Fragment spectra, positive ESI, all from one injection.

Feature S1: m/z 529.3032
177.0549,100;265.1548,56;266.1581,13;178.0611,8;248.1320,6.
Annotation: The ion is C28H41N4O6+. Likely class: Cinnamic acids and derivatives. Observed at 149 s.
Fragment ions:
m/z 265.1548 C14H21N2O3+
m/z 177.0549 C10H9O3+

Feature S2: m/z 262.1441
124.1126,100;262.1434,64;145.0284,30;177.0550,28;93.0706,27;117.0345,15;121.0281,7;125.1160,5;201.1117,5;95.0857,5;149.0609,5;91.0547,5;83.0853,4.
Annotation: The ion is C15H20NO3+. Observed at 167 s.
Fragment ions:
m/z 262.1434 C15H20NO3+ precursor
m/z 177.0550 C10H9O3+
m/z 149.0609 C9H9O2+
m/z 145.0284 C9H5O2+
m/z 124.1126 C8H14N+
m/z 121.0281 C7H5O2+
m/z 117.0345 C8H5O+
m/z 95.0857 C7H11+
m/z 93.0706 C7H9+
m/z 91.0547 C7H7+

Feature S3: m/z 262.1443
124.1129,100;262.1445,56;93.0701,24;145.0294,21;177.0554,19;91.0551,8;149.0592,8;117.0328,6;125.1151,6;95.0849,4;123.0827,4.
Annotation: The ion is C15H20NO3+. Observed at 169 s.
Fragment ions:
m/z 262.1445 C15H20NO3+ precursor
m/z 177.0554 C10H9O3+
m/z 149.0592 C9H9O2+
m/z 145.0294 C9H5O2+
m/z 124.1129 C8H14N+
m/z 117.0328 C8H5O+
m/z 95.0849 C7H11+
m/z 93.0701 C7H9+
m/z 91.0551 C7H7+

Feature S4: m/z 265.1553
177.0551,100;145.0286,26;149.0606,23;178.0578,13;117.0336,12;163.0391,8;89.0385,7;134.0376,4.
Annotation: Level 2: Feruloylputrescine | C14H20N2O3 | [M+H]+ | COc1cc(C=CC(=O)NCCCCN)ccc1O. Class: Cinnamic acids and derivatives. Observed at 174 s.
Fragment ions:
m/z 177.0551 C10H9O3+ feruloyl acylium
m/z 149.0606 C9H9O2+ from *C=Cc1ccc(O)c(OC)c1
m/z 145.0286 C9H5O2+
m/z 117.0336 C8H5O+
m/z 89.0385 C7H5+

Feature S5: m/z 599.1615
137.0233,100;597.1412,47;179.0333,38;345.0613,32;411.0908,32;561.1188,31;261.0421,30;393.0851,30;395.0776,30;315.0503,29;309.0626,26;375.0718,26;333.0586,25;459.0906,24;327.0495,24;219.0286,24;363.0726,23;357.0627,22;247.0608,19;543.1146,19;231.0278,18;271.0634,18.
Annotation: Not annotated. Observed at 177 s.

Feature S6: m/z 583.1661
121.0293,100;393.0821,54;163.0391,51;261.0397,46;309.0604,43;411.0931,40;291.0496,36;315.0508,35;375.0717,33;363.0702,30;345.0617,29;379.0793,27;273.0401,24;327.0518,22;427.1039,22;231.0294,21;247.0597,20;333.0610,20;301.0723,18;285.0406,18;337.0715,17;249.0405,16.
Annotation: Likely formula C26H30O15 ([M+H]+, ion C26H31O15+). Observed at 192 s.
Ranked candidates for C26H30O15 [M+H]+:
O=C(CC(=O)c1c(O)c(C2OCC(O)C(O)C2O)c(O)c(C2OC(CO)C(O)C(O)C2O)c1O)c1ccc(O)cc1, p=12%
other, p=88%
Fragment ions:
m/z 411.0931 C18H19O11+
m/z 393.0821 C18H17O10+
m/z 375.0717 C18H15O9+
m/z 345.0617 C17H13O8+
m/z 333.0610 C16H13O8+
m/z 327.0518 C17H11O7+
m/z 315.0508 C16H11O7+
m/z 309.0604 C14H13O8+
m/z 301.0723 C16H13O6+
m/z 291.0496 C14H11O7+
m/z 285.0406 C15H9O6+
m/z 273.0401 C14H9O6+
m/z 261.0397 C13H9O6+
m/z 249.0405 C12H9O6+
m/z 247.0597 C13H11O5+
m/z 231.0294 C12H7O5+
m/z 163.0391 C9H7O3+
m/z 121.0293 C7H5O2+

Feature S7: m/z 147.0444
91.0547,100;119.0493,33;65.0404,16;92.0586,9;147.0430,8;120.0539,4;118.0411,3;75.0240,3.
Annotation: The ion is C9H7O2+. Observed at 194 s.
Fragment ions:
m/z 147.0430 C9H7O2+ precursor
m/z 119.0493 C8H7O+
m/z 91.0547 C7H7+

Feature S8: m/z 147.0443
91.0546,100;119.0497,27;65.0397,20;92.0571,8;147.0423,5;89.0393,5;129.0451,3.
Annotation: The ion is C9H7O2+. Observed at 197 s.
Fragment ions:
m/z 119.0497 C8H7O+
m/z 91.0546 C7H7+
m/z 89.0393 C7H5+
m/z 65.0397 C5H5+

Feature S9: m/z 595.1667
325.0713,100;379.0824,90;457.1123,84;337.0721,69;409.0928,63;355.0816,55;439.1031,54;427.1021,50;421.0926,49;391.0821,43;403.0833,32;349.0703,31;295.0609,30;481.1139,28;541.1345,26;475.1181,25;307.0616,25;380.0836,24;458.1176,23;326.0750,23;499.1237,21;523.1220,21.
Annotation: Level 2: Vicenin 2 | C27H30O15 | [M+H]+ | O=c1cc(-c2ccc(O)cc2)oc2c(C3OC(CO)C(O)C(O)C3O)c(O)c(C3OC(CO)C(O)C(O)C3O)c(O)c12 The isomer 5,7-dihydroxy-3-(4-hydroxyphenyl)-6,8-bis[3,4,5-trihydroxy-6-(hydroxymethyl)oxan-2-yl]chromen-4-one (O=c1c(-c2ccc(O)cc2)coc2c(C3OC(CO)C(O)C(O)C3O)c(O)c(C3OC(CO)C(O)C(O)C3O)c(O)c12) fits about as well. Compound class: Flavonoids. Observed at 204 s.
Fragment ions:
m/z 541.1345 C27H25O12+
m/z 499.1237 C25H23O11+
m/z 481.1139 C25H21O10+
m/z 457.1123 C23H21O10+
m/z 427.1021 C22H19O9+
m/z 355.0816 C19H15O7+
m/z 337.0721 C19H13O6+
m/z 325.0713 C18H13O6+
m/z 307.0616 C18H11O5+
m/z 295.0609 C17H11O5+

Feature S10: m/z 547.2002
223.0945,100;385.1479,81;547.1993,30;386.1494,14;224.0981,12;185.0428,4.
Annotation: Likely formula C22H36O14 ([M+Na]+, ion C22H36NaO14+). Observed at 206 s.
Fragment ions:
m/z 547.1993 C22H36NaO14+ precursor
m/z 385.1479 C16H26NaO9+
m/z 223.0945 C10H16NaO4+

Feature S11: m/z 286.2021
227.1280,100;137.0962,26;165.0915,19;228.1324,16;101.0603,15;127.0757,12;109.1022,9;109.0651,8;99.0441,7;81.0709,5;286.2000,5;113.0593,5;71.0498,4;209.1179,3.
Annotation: The ion is C15H28NO4+. Observed at 222 s.
Fragment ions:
m/z 286.2000 C15H28NO4+ precursor
m/z 227.1280 C12H19O4+
m/z 137.0962 C9H13O+
m/z 127.0757 C7H11O2+
m/z 113.0593 C6H9O2+
m/z 109.1022 C8H13+
m/z 109.0651 C7H9O+
m/z 101.0603 C5H9O2+
m/z 99.0441 C5H7O2+
m/z 81.0709 C6H9+
m/z 71.0498 C4H7O+

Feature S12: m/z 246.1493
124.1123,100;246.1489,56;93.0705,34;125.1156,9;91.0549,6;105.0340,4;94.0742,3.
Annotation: The ion is C15H20NO2+. Likely class: Benzene and substituted derivatives. Observed at 228 s.
Fragment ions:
m/z 246.1489 C15H20NO2+ precursor
m/z 124.1123 C8H14N+
m/z 105.0340 C7H5O+
m/z 93.0705 C7H9+
m/z 91.0549 C7H7+

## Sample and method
Organism listed for the study: Homo sapiens
Mass spectrometer: maXis
Extract: ethanol
Method: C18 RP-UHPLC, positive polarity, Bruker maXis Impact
Material: green.pepper
Dataset: CIAO C18-LC-MS/MS Positive Polarity
MassIVE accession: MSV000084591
